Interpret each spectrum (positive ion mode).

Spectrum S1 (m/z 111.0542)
56.053:8 81.045:53[C4H5N2+ loss of CH2O] 82.053:100 83.061:21[C4H7N2+ loss of CO] 96.073:5
What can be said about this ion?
Ion C5H7N2O+, likely [M+H]+ of C5H6N2O; structure open. (p = 0.99). RT 263 s.
Possible structures for C5H6N2O [M+H]+ (probability): Imidazole-4-acetaldehyde, O=CCc1c[nH]cn1 49% | other 51%

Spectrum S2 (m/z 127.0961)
41.038:4[C3H5+ loss of C2H6N4] 41.042:8 43.029:33 54.032:13[C3H4N+ loss of C2H7N3] 68.049:79[C4H6N+ loss of CH5N3] 81.044:21[C4H5N2+ loss of CH6N2] 82.050:22 85.074:100[C4H9N2+ loss of CH2N2] 110.071:5[C5H8N3+ loss of NH3]
What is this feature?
Ion C5H11N4+, likely [M+H]+ of C5H10N4; structure open. (p = 0.96). RT 264 s.
Possible structures for C5H10N4 [M+H]+ (probability): 2-(3-cyanopropyl)guanidine, N#CCCCN=C(N)N 31% | CC1CC=NN1C(=N)N (in silico) 3% | other 66%

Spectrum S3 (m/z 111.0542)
81.045:25[C4H5N2+ loss of CH2O] 82.052:100 83.059:15[C4H7N2+ loss of CO] 84.082:6 111.054:5[precursor]
Which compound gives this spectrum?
Ion C5H7N2O+, likely [M+H]+ of C5H6N2O; structure open. (p = 0.99). RT 265 s.
Possible structures for C5H6N2O [M+H]+ (probability): Imidazole-4-acetaldehyde, O=CCc1c[nH]cn1 49% | other 51%

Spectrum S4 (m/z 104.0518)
44.050:20[C2H6N+ loss of C2H4S] 45.034:29 45.058:11 58.065:77[C3H8N+ loss of CH2S] 59.074:6 60.081:100[C3H10N+ loss of CS]
Annotation?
Ion C4H10NS+, likely [M+H]+ of C4H9NS; structure open. (p = 0.96). RT 266 s.
Possible structures for C4H9NS [M+H]+ (probability): Thiomorpholine, C1CSCCN1 32% | 2-methyl-1,3-thiazolidine, CC1NCCS1 5% | other 63%

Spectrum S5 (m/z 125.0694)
70.063:14[C4H8N+ loss of C2HNO] 80.049:14[C5H6N+ loss of CH3NO] 81.043:42[C4H5N2+ loss of C2H4O] 83.996:24 95.060:17[C5H7N2+ loss of CH2O] 96.068:100 97.073:16 108.050:13 125.067:14
Which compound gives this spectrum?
Ion C6H9N2O+, likely [M+H]+ of C6H8N2O; structure open. (p = 0.93). RT 266 s.
Possible structures for C6H8N2O [M+H]+ (probability): 2-(3-methylimidazol-4-yl)acetaldehyde, Cn1cncc1CC=O 11% | Cn1cnc(CC=O)c1 11% | 4-methylpyrazine-1-carbaldehyde, CN1C=CN(C=O)C=C1 3% | other 75%

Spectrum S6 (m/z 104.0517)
44.048:31[C2H6N+ loss of C2H4S] 45.033:41 45.057:13 58.064:74[C3H8N+ loss of CH2S] 59.072:7 60.080:100[C3H10N+ loss of CS]
What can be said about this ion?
Ion C4H10NS+, likely [M+H]+ of C4H9NS; structure open. (p = 0.96). RT 266 s.
Possible structures for C4H9NS [M+H]+ (probability): Thiomorpholine, C1CSCCN1 32% | 2-methyl-1,3-thiazolidine, CC1NCCS1 5% | other 63%

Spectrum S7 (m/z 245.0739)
58.066:5[C3H8N+ loss of C4H6NNaO6] 60.079:8[C3H10N+ loss of C4H4NNaO6] 83.998:6 84.043:19 85.028:100[C4H5O2+ loss of C3H9N2NaO4] 86.094:7 118.086:67[C5H12NO2+ loss of C2H2NNaO4] 119.089:30 125.033:12 127.101:7 128.101:12 130.049:13[C5H8NO3+ loss of C2H6NNaO3] 143.032:5 144.102:13 245.076:45[precursor]
Annotation?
Ion C7H14N2NaO6+, likely [M+Na]+ of C7H14N2O6; structure open. This ion alone may not settle the call. (p = 0.93). RT 266 s.

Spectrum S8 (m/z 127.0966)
41.038:25[C3H5+ loss of C2H6N4] 43.028:64 59.046:5 68.050:76[C4H6N+ loss of CH5N3] 69.044:9[C3H5N2+ loss of C2H6N2] 70.063:8[C4H8N+ loss of CH3N3] 81.043:43[C4H5N2+ loss of CH6N2] 82.052:28 85.075:100[C4H9N2+ loss of CH2N2] 110.069:26[C5H8N3+ loss of NH3]
Identity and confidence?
Ion C5H11N4+, likely [M+H]+ of C5H10N4; structure open. (p = 0.96). RT 267 s.
Possible structures for C5H10N4 [M+H]+ (probability): 2-(3-cyanopropyl)guanidine, N#CCCCN=C(N)N 31% | CC1CC=NN1C(=N)N (in silico) 3% | other 66%

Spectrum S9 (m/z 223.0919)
60.045:49[C2H6NO+ loss of C5H9NO5] 61.038:100 69.033:17[C4H5O+ loss of C3H10N2O5] 81.032:10[C5H5O+ loss of C2H10N2O5] 84.043:7[C4H6NO+ loss of C3H9NO5] 85.029:34[C4H5O2+ loss of C3H10N2O4] 96.042:18[C5H6NO+ loss of C2H9NO5] 97.029:60[C5H5O2+ loss of C2H10N2O4] 98.056:20 108.043:7[C6H6NO+ loss of CH9NO5] 109.025:7 115.040:11 127.042:10 127.055:10 144.062:9 149.022:10 190.998:28 207.032:40
What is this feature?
Ion C7H15N2O6+, likely [M+H]+ of C7H14N2O6; structure open. (p = 0.98). RT 268 s.
Possible structures for C7H14N2O6 [M+H]+ (probability): NC(=O)NC1OC(CO)C(O)C(O)C1O 44% | other 56%

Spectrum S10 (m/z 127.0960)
41.039:11[C3H5+ loss of C2H6N4] 42.033:10[C2H4N+ loss of C3H7N3] 43.029:70 44.052:6 66.033:5[C4H4N+ loss of CH7N3] 68.048:100[C4H6N+ loss of CH5N3] 69.044:6[C3H5N2+ loss of C2H6N2] 81.043:25[C4H5N2+ loss of CH6N2] 82.052:15 85.074:68 110.064:6
What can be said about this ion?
Ion C5H11N4+, likely [M+H]+ of C5H10N4; structure open. Class: Organonitrogen compounds. (p = 0.95). RT 269 s.
Possible structures for C5H10N4 [M+H]+ (probability): 2-(3-cyanopropyl)guanidine, N#CCCCN=C(N)N 30% | CC1CC=NN1C(=N)N (in silico) 3% | other 67%

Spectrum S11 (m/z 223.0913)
45.033:12[C2H5O+ loss of C5H10N2O5] 60.043:69[C2H6NO+ loss of C5H9NO5] 61.038:100 67.052:9[C5H7+ loss of C2H8N2O6] 69.034:10[C4H5O+ loss of C3H10N2O5] 70.064:9[C4H8N+ loss of C3H7NO6] 72.044:9[C3H6NO+ loss of C4H9NO5] 84.044:14[C4H6NO+ loss of C3H9NO5] 85.028:49[C4H5O2+ loss of C3H10N2O4] 96.044:19[C5H6NO+ loss of C2H9NO5] 97.027:60[C5H5O2+ loss of C2H10N2O4] 98.975:11 126.054:12[C6H8NO2+ loss of CH7NO4] 144.066:38[C6H10NO3+ loss of CH5NO3] 149.022:24 190.998:27 191.009:9 207.032:56
Which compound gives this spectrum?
Ion C7H15N2O6+, likely [M+H]+ of C7H14N2O6; structure open. (p = 0.98). RT 269 s.
Possible structures for C7H14N2O6 [M+H]+ (probability): NC(=O)NC1OC(CO)C(O)C(O)C1O 44% | other 56%

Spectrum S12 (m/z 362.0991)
85.028:12[C4H5O2+] 112.037:8 125.014:6[C7H6Cl+] 139.034:9 140.068:12[C7H10NO2+] 154.042:76[C8H9ClN+] 166.038:27 168.056:10[C9H11ClN+ loss of C6H10O7] 196.053:80[C10H11ClNO+ loss of C5H10O6] 200.045:72[C9H11ClNO2+ loss of C6H10O5] 212.048:21[C10H11ClNO2+ loss of C5H10O5] 232.049:14 242.061:16 278.058:6[C14H13ClNO3+ loss of CH8O4] 280.068:7 298.084:79[C14H17ClNO4+ loss of CH2O2 + H2O] 326.079:100[C15H17ClNO5+ loss of 2 H2O] 344.094:28
Which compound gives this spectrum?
Ion C15H21ClNO7+, likely [M+H]+ of C15H20ClNO7; structure open. (p = 0.96). RT 269 s.
Possible structures for C15H20ClNO7 [M+H]+ (probability): O=C(O)C(Cc1ccc(Cl)cc1)NCC1(O)OC(CO)C(O)C1O (in silico) 6% | O=C(O)C(Cc1ccc(Cl)cc1)NCC1(O)OCC(O)C(O)C1O (in silico) 4% | other 90%

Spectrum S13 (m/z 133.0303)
41.038:47[C3H5+ loss of C2H4O2S] 43.054:11[C3H7+ loss of C2H2O2S] 44.048:44 44.980:27[CHS+ loss of C4H8O2] 45.016:23 45.032:72[C2H5O+ loss of C3H4OS] 45.045:35 45.052:16 58.991:4 61.010:100[C2H5S+ loss of C3H4O2] 70.071:34 70.993:25[C3H3S+ loss of C2H6O2] 72.000:20 73.046:65 73.066:37[C4H9O+ loss of COS] 87.026:24[C4H7S+ loss of CH2O2] 87.098:22
Best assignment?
The ion is C5H9O2S+. This ion alone may not settle the call. (p = 0.94). RT 269 s.

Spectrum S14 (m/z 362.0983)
85.026:8[C4H5O2+] 127.041:5 140.069:6[C7H10NO2+] 154.041:100[C8H9ClN+] 166.038:16 168.054:8 196.051:57[C10H11ClNO+ loss of C5H10O6] 200.046:46[C9H11ClNO2+ loss of C6H10O5] 212.044:9 212.055:8[C9H10NO5+ loss of C6H11ClO2] 238.064:6 242.052:14 262.060:12[C14H13ClNO2+ loss of CH8O5] 278.061:23 280.069:21 298.082:37[C14H17ClNO4+ loss of CH2O2 + H2O] 326.077:42[C15H17ClNO5+ loss of 2 H2O] 344.090:16[C15H19ClNO6+ loss of H2O]
What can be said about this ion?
Ion C15H21ClNO7+, likely [M+H]+ of C15H20ClNO7; structure open. (p = 0.95). RT 270 s.
Possible structures for C15H20ClNO7 [M+H]+ (probability): O=C(O)C(Cc1ccc(Cl)cc1)NCC1(O)OC(CO)C(O)C1O (in silico) 6% | O=C(O)C(Cc1ccc(Cl)cc1)NCC1(O)OCC(O)C(O)C1O (in silico) 4% | other 90%

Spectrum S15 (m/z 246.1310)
70.065:18[C4H8N+ loss of C7H12O5] 84.079:100[C5H10N+ loss of C6H10O5] 85.028:10[C4H5O2+ loss of C7H15NO3] 96.079:5[C6H10N+ loss of C5H10O5] 101.016:13 112.085:14 118.085:22[C5H12NO2+ loss of C6H8O3] 126.020:5[C5H4NO3+ loss of C6H16O2] 156.101:18[C8H14NO2+ loss of C3H6O3] 168.107:4 228.125:21 246.130:30[precursor]
What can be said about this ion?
The ion is C11H20NO5+. (p = 0.99). RT 272 s.

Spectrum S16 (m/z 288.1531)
68.047:5[C4H6N+] 97.075:14[C5H9N2+ loss of C7H13NO5] 109.075:81[C6H9N2+ loss of C6H13NO5] 123.077:6[C3H11N2O3+ loss of C9H11NO2] 124.085:5[C6H10N3+ loss of C6H12O5] 126.101:20[C6H12N3+ loss of C6H10O5] 127.044:5 144.103:11[C7H14NO2+ loss of C5H8N2O3] 168.112:100[C8H14N3O+ loss of C4H8O4] 204.110:23[C11H14N3O+ loss of CH8O4] 234.125:16[C12H16N3O2+ loss of 3 H2O] 252.132:44[C12H18N3O3+ loss of 2 H2O]
Best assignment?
Ion C12H22N3O5+, likely [M+H]+ of C12H21N3O5; structure open. (p = 0.97). RT 273 s.
Possible structures for C12H21N3O5 [M+H]+ (probability): CN(CCc1c[nH]cn1)C(C=O)C(O)C(O)C(O)CO (in silico) 15% | other 85%

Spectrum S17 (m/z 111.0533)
56.050:5[C3H6N+ loss of C2HNO] 81.045:39[C4H5N2+ loss of CH2O] 82.053:100 83.060:11[C4H7N2+ loss of CO]
Which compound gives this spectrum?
Ion C5H7N2O+, likely [M+H]+ of C5H6N2O; structure open. Class: Azoles. (p = 0.99). RT 273 s.
Possible structures for C5H6N2O [M+H]+ (probability): Imidazole-4-acetaldehyde, O=CCc1c[nH]cn1 49% | other 51%

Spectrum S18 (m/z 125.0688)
56.048:14[C3H6N+ loss of C3H3NO] 68.052:9 81.044:85[C4H5N2+ loss of C2H4O] 82.052:38 82.059:5 83.065:33 95.059:44[C5H7N2+ loss of CH2O] 96.066:100 97.074:32[C5H9N2+ loss of CO] 125.066:8
What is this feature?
Ion C6H9N2O+, likely [M+H]+ of C6H8N2O; structure open. (p = 0.93). RT 273 s.
Possible structures for C6H8N2O [M+H]+ (probability): 2-(3-methylimidazol-4-yl)acetaldehyde, Cn1cncc1CC=O 22% | Cn1cnc(CC=O)c1 19% | 4-methylpyrazine-1-carbaldehyde, CN1C=CN(C=O)C=C1 3% | other 56%

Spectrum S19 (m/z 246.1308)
56.048:4[C3H6N+ loss of C8H14O5] 70.065:14[C4H8N+ loss of C7H12O5] 84.079:100[C5H10N+ loss of C6H10O5] 84.996:11 85.027:13[C4H5O2+ loss of C7H15NO3] 87.044:4[C4H7O2+ loss of C7H13NO3] 96.079:7[C6H10N+ loss of C5H10O5] 101.016:12 103.004:9 112.084:15 118.084:9 126.093:5 147.022:13 156.100:10[C8H14NO2+ loss of C3H6O3] 210.111:5[C11H16NO3+ loss of 2 H2O] 211.145:8 228.123:27[C11H18NO4+ loss of H2O] 246.133:46[precursor]
What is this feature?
The ion is C11H20NO5+. (p = 0.99). RT 273 s.

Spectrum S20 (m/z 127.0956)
41.039:25[C3H5+ loss of C2H6N4] 43.029:46 68.050:100[C4H6N+ loss of CH5N3] 69.042:6 81.043:39[C4H5N2+ loss of CH6N2] 82.052:14 83.069:7 85.076:77[C4H9N2+ loss of CH2N2] 110.071:15[C5H8N3+ loss of NH3]
Which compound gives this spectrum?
The ion is C5H11N4+. Class: Organonitrogen compounds. (p = 1.00). RT 274 s.

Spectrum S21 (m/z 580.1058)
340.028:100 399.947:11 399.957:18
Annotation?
No confident match or formula. RT 275 s.

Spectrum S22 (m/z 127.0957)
41.039:12[C3H5+ loss of C2H6N4] 43.029:44 68.049:97[C4H6N+ loss of CH5N3] 69.044:20[C3H5N2+ loss of C2H6N2] 70.062:6 81.044:23[C4H5N2+ loss of CH6N2] 82.052:9 83.060:7[C4H7N2+ loss of CH4N2] 85.075:100[C4H9N2+ loss of CH2N2] 109.042:6 110.071:27[C5H8N3+ loss of NH3]
Annotation?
The ion is C5H11N4+. Class: Organonitrogen compounds. (p = 1.00). RT 275 s.

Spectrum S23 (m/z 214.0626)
68.048:11[C4H6N+ loss of C4H6N2O2S] 70.064:8[C4H8N+ loss of C4H4N2O2S] 81.044:4[C4H5N2+ loss of C4H7NO2S] 83.059:12[C4H7N2+ loss of C4H5NO2S] 84.079:10[C5H10N+ loss of C3H2N2O2S] 88.022:4[C3H6NS+ loss of C5H6N2O2] 95.060:100[C5H7N2+ loss of C3H5NO2S] 110.068:25 125.016:5[C5H5N2S+ loss of C3H7NO2] 127.033:5[C5H7N2S+ loss of C3H5NO2] 142.087:8[C7H12NO2+ loss of CN2S] 170.076:10[C7H12N3S+ loss of CO2]
What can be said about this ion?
Ion C8H12N3O2S+, likely [M+H]+ of C8H11N3O2S; structure open. (p = 0.93). RT 278 s.
Possible structures for C8H11N3O2S [M+H]+ (probability): O=C(O)C1CSC(Cc2cnc[nH]2)N1 (in silico) 18% | O=C(O)C1(Cc2cnc[nH]2)NCCS1 4% | other 78%

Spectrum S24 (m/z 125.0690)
42.034:9[C2H4N+ loss of C4H5NO] 54.033:15[C3H4N+ loss of C3H5NO] 81.043:67[C4H5N2+ loss of C2H4O] 95.061:63[C5H7N2+ loss of CH2O] 96.067:100 97.074:39[C5H9N2+ loss of CO] 125.069:5[precursor]
Which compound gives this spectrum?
Ion C6H9N2O+, likely [M+H]+ of C6H8N2O; structure open. Class: Azoles. (p = 0.96). RT 279 s.
Possible structures for C6H8N2O [M+H]+ (probability): 2-(3-methylimidazol-4-yl)acetaldehyde, Cn1cncc1CC=O 23% | Cn1cnc(CC=O)c1 19% | 4-methylpyrazine-1-carbaldehyde, CN1C=CN(C=O)C=C1 3% | other 55%

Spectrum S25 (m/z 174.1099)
56.047:5 58.063:4 70.063:10 83.046:5 84.080:15[C5H10N+ loss of C3H6O3] 100.076:8 110.097:8[C7H12N+ loss of CH2O2 + H2O] 128.106:100[C7H14NO+ loss of CH2O2] 156.103:4 174.110:40[precursor]
Annotation?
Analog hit: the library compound | CC(C)C(NC(C)C(O)O)C(=O)O | [M+H]+ | delta -18.0106 | -H2O. That gives C8H16NO3+. Suggests water lost: an anhydro form, or an in-source dehydration ion of the same compound. Treat the relationship as a lead only. RT 279 s.

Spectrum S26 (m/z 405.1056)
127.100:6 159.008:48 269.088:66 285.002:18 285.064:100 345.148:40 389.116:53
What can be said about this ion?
Unassigned. RT 288 s.

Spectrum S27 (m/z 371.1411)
85.027:15[C4H5O2+] 94.063:41[C6H8N+] 101.057:14 118.067:16 120.043:73[C7H6NO+] 136.073:100[C8H10NO+] 146.057:42 150.053:17[C8H8NO2+] 172.061:17[C7H10NO4+ loss of C9H13NO4] 174.060:23 190.046:15 192.065:79[C10H10NO3+ loss of C6H13NO5] 208.018:14 209.090:32[C10H13N2O3+ loss of C6H10O5] 218.068:26 250.024:56 251.027:48 335.118:18[C16H19N2O6+ loss of 2 H2O]
Identity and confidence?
Ion C16H23N2O8+, likely [M+H]+ of C16H22N2O8; structure open. (p = 0.93). RT 298 s.
Possible structures for C16H22N2O8 [M+H]+ (probability): NC(CC(=O)c1ccccc1NC1OC(CO)C(O)C(O)C1O)C(=O)O 19% | Nc1ccccc1C(=O)CC(NC1OC(CO)C(O)C(O)C1O)C(=O)O (in silico) 9% | Nc1ccccc1C(=O)CC(NCC(=O)C(O)C(O)C(O)CO)C(=O)O (in silico) 3% | other 69%

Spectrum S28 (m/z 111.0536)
54.033:7[C3H4N+ loss of C2H3NO] 55.042:6 56.049:4[C3H6N+ loss of C2HNO] 81.045:45[C4H5N2+ loss of CH2O] 82.052:100 83.060:18[C4H7N2+ loss of CO] 111.054:7[precursor]
What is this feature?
Ion C5H7N2O+, likely [M+H]+ of C5H6N2O; structure open. (p = 1.00). RT 301 s.
Possible structures for C5H6N2O [M+H]+ (probability): Imidazole-4-acetaldehyde, O=CCc1c[nH]cn1 49% | other 51%

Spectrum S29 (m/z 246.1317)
56.051:7[C3H6N+ loss of C8H14O5] 84.080:100[C5H10N+ loss of C6H10O5] 85.029:8[C4H5O2+ loss of C7H15NO3] 96.082:5 98.060:6[C5H8NO+ loss of C6H12O4] 112.085:12 118.087:19[C5H12NO2+ loss of C6H8O3] 126.089:4[C7H12NO+ loss of C4H8O4] 156.101:6[C8H14NO2+ loss of C3H6O3] 186.109:10[C9H16NO3+ loss of C2H4O2] 228.121:42[C11H18NO4+ loss of H2O] 246.131:48[precursor]
What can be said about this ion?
The ion is C11H20NO5+. (p = 0.99). RT 301 s.

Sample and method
Preparation in this study: UPLC-QTOF-MS of vinegar, positive mode.
Study design: Metabolites in vinegar were profiled by UPLC-QTOF-MS.
Method: positive mode UPLC-QTOF
Run type: pooled QC
Data set: Analysis of metabolites in vinegar using UPLC-Qtof-MS
Keywords: vinegar
Repository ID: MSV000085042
